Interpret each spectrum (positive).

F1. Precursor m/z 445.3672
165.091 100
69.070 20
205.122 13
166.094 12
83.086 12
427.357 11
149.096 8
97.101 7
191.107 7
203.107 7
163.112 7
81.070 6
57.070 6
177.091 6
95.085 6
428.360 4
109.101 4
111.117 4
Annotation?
Ion formula C29H49O3+; adduct and structure open. Class: Prenol lipids. Confidence 1.00. tR 347 s.
Peak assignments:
  427.357 C29H47O2+ (loss of H2O)
  205.122 C13H17O2+
  203.107 C13H15O2+
  191.107 C12H15O2+
  177.091 C11H13O2+
  165.091 C10H13O2+
  163.112 C11H15O+
  149.096 C10H13O+
  97.101 C7H13+
  95.085 C7H11+
  83.086 C6H11+
  81.070 C6H9+
  69.070 C5H9+
  57.070 C4H9+

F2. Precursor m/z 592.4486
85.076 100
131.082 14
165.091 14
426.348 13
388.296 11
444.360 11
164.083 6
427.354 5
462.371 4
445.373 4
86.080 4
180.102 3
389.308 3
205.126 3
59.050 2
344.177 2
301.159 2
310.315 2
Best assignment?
Unknown. tR 345 s.

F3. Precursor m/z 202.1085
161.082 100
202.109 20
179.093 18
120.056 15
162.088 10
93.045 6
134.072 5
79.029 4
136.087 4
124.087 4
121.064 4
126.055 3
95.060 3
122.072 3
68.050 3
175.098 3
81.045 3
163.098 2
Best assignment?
Ion formula C10H12N5+; adduct and structure open. Confidence 0.99. tR 348 s.
Peak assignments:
  202.109 precursor
  161.082 C8H9N4+ (loss of C2H3N)
  134.072 C7H8N3+ (loss of C3H4N2)
  120.056 C6H6N3+ (loss of C4H6N2)
  93.045 C5H5N2+
  79.029 C4H3N2+

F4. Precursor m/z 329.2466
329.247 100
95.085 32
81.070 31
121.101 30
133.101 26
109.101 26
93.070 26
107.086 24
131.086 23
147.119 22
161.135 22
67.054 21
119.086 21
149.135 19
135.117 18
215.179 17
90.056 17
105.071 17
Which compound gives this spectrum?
Ion formula C22H33O2+; adduct and structure open. Confidence 1.00. tR 339 s.
Peak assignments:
  329.247 precursor
  215.179 C16H23+
  135.117 C10H15+
  133.101 C10H13+
  131.086 C10H11+
  121.101 C9H13+
  119.086 C9H11+
  109.101 C8H13+
  107.086 C8H11+
  95.085 C7H11+
  93.070 C7H9+
  81.070 C6H9+
  67.054 C5H7+

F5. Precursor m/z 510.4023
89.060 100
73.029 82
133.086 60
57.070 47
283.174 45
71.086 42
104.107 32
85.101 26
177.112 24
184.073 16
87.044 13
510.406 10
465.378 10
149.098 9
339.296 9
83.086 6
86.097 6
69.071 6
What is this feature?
Ion formula C26H56NO8+; adduct and structure open. Confidence 0.97. tR 342 s.
Peak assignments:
  510.406 precursor
  465.378 C25H53O7+ (loss of CH3NO)
  283.174 C12H27O7+
  184.073 C9H12O4+•
  177.112 C8H17O4+
  133.086 C6H13O3+
  89.060 C4H9O2+
  87.044 C4H7O2+
  85.101 C6H13+
  83.086 C6H11+
  73.029 C3H5O2+
  71.086 C5H11+
  69.071 C5H9+
  57.070 C4H9+

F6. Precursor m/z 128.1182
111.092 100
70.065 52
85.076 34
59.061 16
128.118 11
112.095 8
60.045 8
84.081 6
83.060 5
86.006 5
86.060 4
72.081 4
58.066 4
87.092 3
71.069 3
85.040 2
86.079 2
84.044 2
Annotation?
Ion formula C6H14N3+; adduct and structure open. Confidence 1.00. tR 348 s.
Structure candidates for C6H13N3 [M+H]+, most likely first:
  2-(2-methyl-4,5-dihydroimidazol-1-yl)ethanamine, CC1=NCCN1CCN (10%)
  not listed (90%)
Peak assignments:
  128.118 precursor
  111.092 C6H11N2+ (loss of NH3)
  85.076 C4H9N2+ (loss of C2H5N)
  84.081 C5H10N+ (loss of CH4N2)
  83.060 C4H7N2+ (loss of C2H7N)
  70.065 C4H8N+ (loss of C2H6N2)
  59.061 C2H7N2+ (loss of C4H7N)

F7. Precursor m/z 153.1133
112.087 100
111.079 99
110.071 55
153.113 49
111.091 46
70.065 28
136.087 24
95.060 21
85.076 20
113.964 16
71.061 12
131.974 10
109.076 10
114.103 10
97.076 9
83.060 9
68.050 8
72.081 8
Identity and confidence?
Ion formula C7H13N4+; adduct and structure open. Confidence 1.00. tR 346 s.
Peak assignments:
  153.113 precursor
  136.087 C7H10N3+ (loss of NH3)
  114.103 C5H12N3+ (loss of C2HN)
  112.087 C5H10N3+ (loss of C2H3N)
  111.091 C6H11N2+ (loss of CH2N2)
  110.071 C5H8N3+ (loss of C2H5N)
  109.076 C6H9N2+ (loss of CH4N2)
  97.076 C5H9N2+ (loss of C2H4N2)
  95.060 C5H7N2+ (loss of C2H6N2)
  85.076 C4H9N2+ (loss of C3H4N2)
  83.060 C4H7N2+ (loss of C3H6N2)
  72.081 C4H10N+ (loss of C3H3N3)
  71.061 C3H7N2+ (loss of C4H6N2)
  70.065 C4H8N+ (loss of C3H5N3)
  68.050 C4H6N+ (loss of C3H7N3)

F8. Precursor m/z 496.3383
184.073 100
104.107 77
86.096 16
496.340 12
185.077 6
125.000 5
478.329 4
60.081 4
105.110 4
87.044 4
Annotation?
[M+H]+ of LPC 16:0, C24H50NO7P (rule-based lipid annotation). tR 340 s.
Peak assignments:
  496.340 precursor
  478.329 C24H49NO6P+ (loss of H2O)
  184.073 C5H15NO4P+
  125.000 C2H6O4P+
  104.107 C5H14NO+
  87.044 C4H7O2+
  86.096 C5H12N+
  60.081 C3H10N+

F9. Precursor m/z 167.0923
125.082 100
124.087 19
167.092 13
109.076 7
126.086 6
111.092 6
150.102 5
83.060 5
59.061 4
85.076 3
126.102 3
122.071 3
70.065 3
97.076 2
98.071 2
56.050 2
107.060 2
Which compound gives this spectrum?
Likely formula C7H10N4O ([M+H]+, ion C7H11N4O+). Class: Organonitrogen compounds. Confidence 0.95. tR 345 s.
Structure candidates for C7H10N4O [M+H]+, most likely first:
  CC(=O)Nc1nc(C)nc(C)n1 (in silico) (6%)
  CC(=O)Nc1nnc(C)c(C)n1 (in silico) (5%)
  N-[6-(methylamino)pyrimidin-4-yl]acetamide, CNc1cc(NC(C)=O)ncn1 (4%)
  not listed (85%)
Peak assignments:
  167.092 precursor
  125.082 C5H9N4+ (loss of C2H2O)
  124.087 C6H10N3+ (loss of HNCO)
  111.092 C6H11N2+ (loss of CN2O)
  109.076 C6H9N2+ (loss of CH2N2O)
  83.060 C4H7N2+ (loss of C3H4N2O)
  59.061 C2H7N2+

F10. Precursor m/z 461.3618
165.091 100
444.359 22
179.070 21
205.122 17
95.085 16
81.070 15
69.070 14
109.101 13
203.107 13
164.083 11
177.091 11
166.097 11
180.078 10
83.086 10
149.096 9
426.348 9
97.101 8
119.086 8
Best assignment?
Ion formula C29H49O4+; adduct and structure open. Confidence 1.00. tR 340 s.
Peak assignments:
  444.359 C29H48O3+•
  205.122 C13H17O2+
  203.107 C13H15O2+
  179.070 C10H11O3+
  177.091 C11H13O2+
  165.091 C10H13O2+
  164.083 C10H12O2+•
  149.096 C10H13O+
  119.086 C9H11+
  109.101 C8H13+
  97.101 C7H13+
  95.085 C7H11+
  83.086 C6H11+
  81.070 C6H9+
  69.070 C5H9+

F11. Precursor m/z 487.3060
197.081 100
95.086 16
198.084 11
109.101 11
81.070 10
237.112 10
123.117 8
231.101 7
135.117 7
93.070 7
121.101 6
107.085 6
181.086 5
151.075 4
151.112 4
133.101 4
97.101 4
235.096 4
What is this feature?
Ion formula C29H43O6+; adduct and structure open. Confidence 1.00. tR 339 s.
Peak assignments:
  237.112 C13H17O4+
  231.101 C14H15O3+
  197.081 C10H13O4+
  181.086 C10H13O3+
  151.112 C10H15O+
  151.075 C9H11O2+
  135.117 C10H15+
  133.101 C10H13+
  123.117 C9H15+
  121.101 C9H13+
  109.101 C8H13+
  107.085 C8H11+
  95.086 C7H11+
  93.070 C7H9+
  81.070 C6H9+

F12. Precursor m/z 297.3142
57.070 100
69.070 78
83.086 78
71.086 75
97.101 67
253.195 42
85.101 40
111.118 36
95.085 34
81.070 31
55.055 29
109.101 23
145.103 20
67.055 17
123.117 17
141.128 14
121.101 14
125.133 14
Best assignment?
Ion formula C20H41O+; adduct and structure open. Confidence 1.00. tR 338 s.
Structure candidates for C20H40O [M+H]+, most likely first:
  phytol, CC(=CCO)CCCC(C)CCCC(C)CCCC(C)C (30%)
  not listed (70%)
Peak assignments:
  141.128 C9H17O+
  125.133 C9H17+
  123.117 C9H15+
  109.101 C8H13+
  97.101 C7H13+
  95.085 C7H11+
  85.101 C6H13+
  83.086 C6H11+
  81.070 C6H9+
  71.086 C5H11+
  69.070 C5H9+
  67.055 C5H7+
  57.070 C4H9+
  55.055 C4H7+

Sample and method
Species: Mus musculus
Mass spectrometer: Q-Exactive
Preparation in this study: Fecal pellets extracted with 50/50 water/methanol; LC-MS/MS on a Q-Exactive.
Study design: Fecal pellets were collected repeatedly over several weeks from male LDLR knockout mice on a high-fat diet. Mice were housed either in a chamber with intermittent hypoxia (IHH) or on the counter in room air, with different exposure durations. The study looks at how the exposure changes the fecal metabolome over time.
Time: collection 6
Medium: high-fat diet
Genotype: LDLR knockout
Treatment: room air control
Extract: 50/50 water/methanol
Material: feces
Cage: 7
Latitude and longitude as deposited: 32.84 N, 117.26 W
Dose: 6 weeks
Setting: On counter
Data set: Mouse Fecal Metabolites
